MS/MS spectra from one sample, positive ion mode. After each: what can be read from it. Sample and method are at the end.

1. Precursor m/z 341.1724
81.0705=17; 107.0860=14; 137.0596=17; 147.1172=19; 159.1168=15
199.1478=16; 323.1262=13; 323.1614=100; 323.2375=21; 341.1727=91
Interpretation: The ion is C19H26NaO4+. This ion alone may not settle the call. (p = 0.94). RT = 4.4 min.
Fragment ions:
m/z 81.0705 C6H9+
m/z 107.0860 C8H11+
m/z 137.0596 C8H9O2+
m/z 147.1172 C11H15+ (loss of C8H11NaO4)
m/z 159.1168 C12H15+ (loss of C7H11NaO4)
m/z 199.1478 C15H19+ (loss of C4H7NaO4)
m/z 323.1614 C19H24NaO3+ (loss of H2O)
m/z 341.1727 C19H26NaO4+ (precursor)

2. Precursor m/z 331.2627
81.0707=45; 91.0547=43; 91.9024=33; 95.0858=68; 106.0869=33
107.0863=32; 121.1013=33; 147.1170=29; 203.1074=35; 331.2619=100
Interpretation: The ion is C22H35O2+. (p = 0.95). RT = 6.4 min.
Fragment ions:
m/z 81.0707 C6H9+
m/z 91.0547 C7H7+
m/z 95.0858 C7H11+
m/z 107.0863 C8H11+
m/z 121.1013 C9H13+
m/z 147.1170 C11H15+ (loss of C11H20O2)
m/z 203.1074 C13H15O2+ (loss of C9H20)
m/z 331.2619 C22H35O2+ (precursor)

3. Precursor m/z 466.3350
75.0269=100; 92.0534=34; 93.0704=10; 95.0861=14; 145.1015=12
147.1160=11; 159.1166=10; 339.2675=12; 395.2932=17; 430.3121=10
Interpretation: Likely formula C27H47NO3S ([M+H]+, ion C27H48NO3S+). (p = 0.97). RT = 5.3 min.
Fragment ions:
m/z 75.0269 C3H7S+
m/z 92.0534 C3H10NS+
m/z 93.0704 C7H9+
m/z 95.0861 C7H11+
m/z 145.1015 C11H13+
m/z 147.1160 C11H15+
m/z 159.1166 C12H15+
m/z 339.2675 C24H35O+ (loss of C3H13NO2S)
Candidates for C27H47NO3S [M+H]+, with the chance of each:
CSCCNC(=O)CCC(C)C1CCC2C3C(O)CC4CC(O)CCC4(C)C3CCC12C (26%)
CSCCNC(=O)CCC(C)C1CCC2C3CCC4CC(O)CCC4(C)C3CC(O)C12C (12%)
CSCCNC(=O)CCC(C)C1CCC2C3CC(O)C4CC(O)CCC4(C)C3CCC12C (in silico) (10%)
not listed (52%)

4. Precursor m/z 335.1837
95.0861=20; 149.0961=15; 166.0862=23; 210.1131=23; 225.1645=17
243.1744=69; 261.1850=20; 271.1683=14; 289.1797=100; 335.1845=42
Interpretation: Likely formula C19H26O5 ([M+H]+, ion C19H27O5+). (p = 0.91). RT = 4.5 min.
Fragment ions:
m/z 95.0861 C7H11+
m/z 149.0961 C10H13O+ (loss of C9H14O4)
m/z 225.1645 C17H21+ (loss of C2H6O5)
m/z 243.1744 C17H23O+ (loss of C2H4O4)
m/z 261.1850 C17H25O2+ (loss of C2H2O3)
m/z 289.1797 C18H25O3+ (loss of CH2O2)
m/z 335.1845 C19H27O5+ (precursor)

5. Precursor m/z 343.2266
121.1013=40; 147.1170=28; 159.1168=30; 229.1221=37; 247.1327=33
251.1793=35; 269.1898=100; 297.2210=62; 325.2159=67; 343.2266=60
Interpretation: The ion is C22H31O3+. (p = 0.99). RT = 4.1 min.
Fragment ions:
m/z 121.1013 C9H13+
m/z 147.1170 C11H15+ (loss of C11H16O3)
m/z 159.1168 C12H15+ (loss of C10H16O3)
m/z 229.1221 C15H17O2+ (loss of C7H14O)
m/z 247.1327 C15H19O3+ (loss of C7H12)
m/z 251.1793 C19H23+ (loss of C3H8O3)
m/z 269.1898 C19H25O+ (loss of C3H6O2)
m/z 297.2210 C21H29O+ (loss of CH2O2)
m/z 325.2159 C22H29O2+ (loss of H2O)
m/z 343.2266 C22H31O3+ (precursor)

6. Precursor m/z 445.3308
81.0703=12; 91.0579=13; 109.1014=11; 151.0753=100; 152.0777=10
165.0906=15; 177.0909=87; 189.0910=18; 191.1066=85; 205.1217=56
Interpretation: The ion is C28H45O4+. (p = 1.00). RT = 7.5 min.
Fragment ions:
m/z 81.0703 C6H9+
m/z 109.1014 C8H13+
m/z 151.0753 C9H11O2+
m/z 165.0906 C10H13O2+
m/z 177.0909 C11H13O2+
m/z 189.0910 C12H13O2+
m/z 191.1066 C12H15O2+
m/z 205.1217 C13H17O2+

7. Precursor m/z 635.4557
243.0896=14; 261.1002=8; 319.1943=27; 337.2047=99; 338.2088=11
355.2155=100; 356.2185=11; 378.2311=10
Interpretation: Unassigned. RT = 6.5 min

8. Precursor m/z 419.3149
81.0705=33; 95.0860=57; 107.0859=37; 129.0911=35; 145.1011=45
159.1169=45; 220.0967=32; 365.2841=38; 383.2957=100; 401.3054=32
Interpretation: Level 3: related to the [M+H-H2O]+ ion of cholic acid, CC(CCC(=O)O)C1CCC2C3C(O)CC4CC(O)CCC4(C)C3CC(O)C12C, with +C2H4 (+28.0313 Da). 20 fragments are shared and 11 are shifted. Ion formula C26H43O4+. Treat the relationship as a lead only. RT = 4.4 min.
Fragment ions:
m/z 81.0705 C6H9+
m/z 95.0860 C7H11+
m/z 107.0859 C8H11+
m/z 129.0911 C7H13O2+
m/z 145.1011 C11H13+
m/z 159.1169 C12H15+
m/z 365.2841 C26H37O+ (loss of 3 H2O)
m/z 383.2957 C26H39O2+ (loss of 2 H2O)
m/z 401.3054 C26H41O3+ (loss of H2O)

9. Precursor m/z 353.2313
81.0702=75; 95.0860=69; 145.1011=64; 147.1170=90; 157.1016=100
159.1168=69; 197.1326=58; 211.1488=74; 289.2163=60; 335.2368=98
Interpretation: The ion is C20H33O5+. This ion alone may not settle the call. (p = 0.96). RT = 3.6 min.
Fragment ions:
m/z 81.0702 C6H9+
m/z 95.0860 C7H11+
m/z 145.1011 C11H13+
m/z 147.1170 C11H15+
m/z 157.1016 C12H13+ (loss of C8H20O5)
m/z 159.1168 C12H15+ (loss of C8H18O5)
m/z 289.2163 C19H29O2+ (loss of CH2O2 + H2O)

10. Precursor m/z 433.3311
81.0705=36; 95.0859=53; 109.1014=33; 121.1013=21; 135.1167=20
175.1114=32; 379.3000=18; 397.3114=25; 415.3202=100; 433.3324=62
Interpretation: The ion is C27H45O4+. (p = 1.00). RT = 5.0 min.
Fragment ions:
m/z 81.0705 C6H9+
m/z 95.0859 C7H11+
m/z 109.1014 C8H13+
m/z 121.1013 C9H13+
m/z 135.1167 C10H15+
m/z 175.1114 C12H15O+
m/z 379.3000 C27H39O+ (loss of 3 H2O)
m/z 397.3114 C27H41O2+ (loss of 2 H2O)
m/z 415.3202 C27H43O3+ (loss of H2O)
m/z 433.3324 C27H45O4+ (precursor)

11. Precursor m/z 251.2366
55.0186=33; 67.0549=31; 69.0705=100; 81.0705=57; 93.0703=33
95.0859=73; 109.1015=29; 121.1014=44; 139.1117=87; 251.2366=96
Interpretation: The ion is C17H31O+. (p = 0.99). RT = 6.8 min.
Fragment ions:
m/z 55.0186 C3H3O+ (loss of C14H28)
m/z 67.0549 C5H7+ (loss of C12H24O)
m/z 69.0705 C5H9+ (loss of C12H22O)
m/z 81.0705 C6H9+ (loss of C11H22O)
m/z 93.0703 C7H9+ (loss of C10H22O)
m/z 95.0859 C7H11+ (loss of C10H20O)
m/z 109.1015 C8H13+ (loss of C9H18O)
m/z 121.1014 C9H13+ (loss of C8H18O)
m/z 139.1117 C9H15O+ (loss of C8H16)
m/z 251.2366 C17H31O+ (precursor)

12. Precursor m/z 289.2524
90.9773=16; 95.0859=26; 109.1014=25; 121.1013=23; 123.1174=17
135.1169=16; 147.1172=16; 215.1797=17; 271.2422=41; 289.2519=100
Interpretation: The ion is C20H33O+. (p = 1.00). RT = 6.4 min.
Fragment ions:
m/z 95.0859 C7H11+ (loss of C13H22O)
m/z 109.1014 C8H13+ (loss of C12H20O)
m/z 121.1013 C9H13+ (loss of C11H20O)
m/z 123.1174 C9H15+ (loss of C11H18O)
m/z 135.1169 C10H15+ (loss of C10H18O)
m/z 147.1172 C11H15+ (loss of C9H18O)
m/z 215.1797 C16H23+ (loss of C4H10O)
m/z 271.2422 C20H31+ (loss of H2O)
m/z 289.2519 C20H33O+ (precursor)

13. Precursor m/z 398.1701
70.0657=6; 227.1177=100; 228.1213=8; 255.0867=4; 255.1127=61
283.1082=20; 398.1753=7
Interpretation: Likely formula C21H23N3O5 ([M+H]+, ion C21H24N3O5+). (p = 0.93). RT = 3.4 min.
Fragment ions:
m/z 70.0657 C4H8N+
m/z 227.1177 C14H15N2O+ (loss of C7H9NO4)
m/z 255.1127 C15H15N2O2+ (loss of C6H9NO3)
m/z 283.1082 C16H15N2O3+ (loss of C5H9NO2)
m/z 398.1753 C21H24N3O5+ (precursor)

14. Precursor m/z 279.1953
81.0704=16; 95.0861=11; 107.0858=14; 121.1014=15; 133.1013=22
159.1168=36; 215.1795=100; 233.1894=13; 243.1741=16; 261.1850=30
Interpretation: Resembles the [M+H]+ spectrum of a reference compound (CC(C)=CCCC(C)C1CCC(C)C12CC=C(C(=O)O)C(O)C2, m/z 321.2424); the precursor differs by -C3H6. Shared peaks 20, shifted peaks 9. Ion C17H27O3+, neutral C17H26O3. The scaffold is a hypothesis. RT = 3.8 min.
Fragment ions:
m/z 81.0704 C6H9+ (loss of C11H18O3)
m/z 95.0861 C7H11+ (loss of C10H16O3)
m/z 107.0858 C8H11+ (loss of C9H16O3)
m/z 121.1014 C9H13+ (loss of C8H14O3)
m/z 133.1013 C10H13+ (loss of C7H14O3)
m/z 159.1168 C12H15+ (loss of C5H12O3)
m/z 215.1795 C16H23+ (loss of CH2O2 + H2O)
m/z 243.1741 C17H23O+ (loss of 2 H2O)
m/z 261.1850 C17H25O2+ (loss of H2O)

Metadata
Species: Rattus norvegicus
Instrument: Q Exactive
Preparation in this study: Feces extracted in 50% methanol with bead homogenization, lyophilized, resuspended in 50% MeOH with sulfadimethoxine. Plasma extracted in 80% methanol. Vanquish UHPLC, Kinetex C18 column, Q Exactive, positive mode.
Latitude and longitude as deposited: 42.06 N, 87.67 W
Extract: methanol-water methanol-water (1:1)
Method: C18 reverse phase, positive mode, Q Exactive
Treatment: prebiotic diet (GOS and polydextrose)
Time: time point 2
Material: feces
Strain: Sprague Dawley
Project: ONR Primary - Stool and Plasma
Accession: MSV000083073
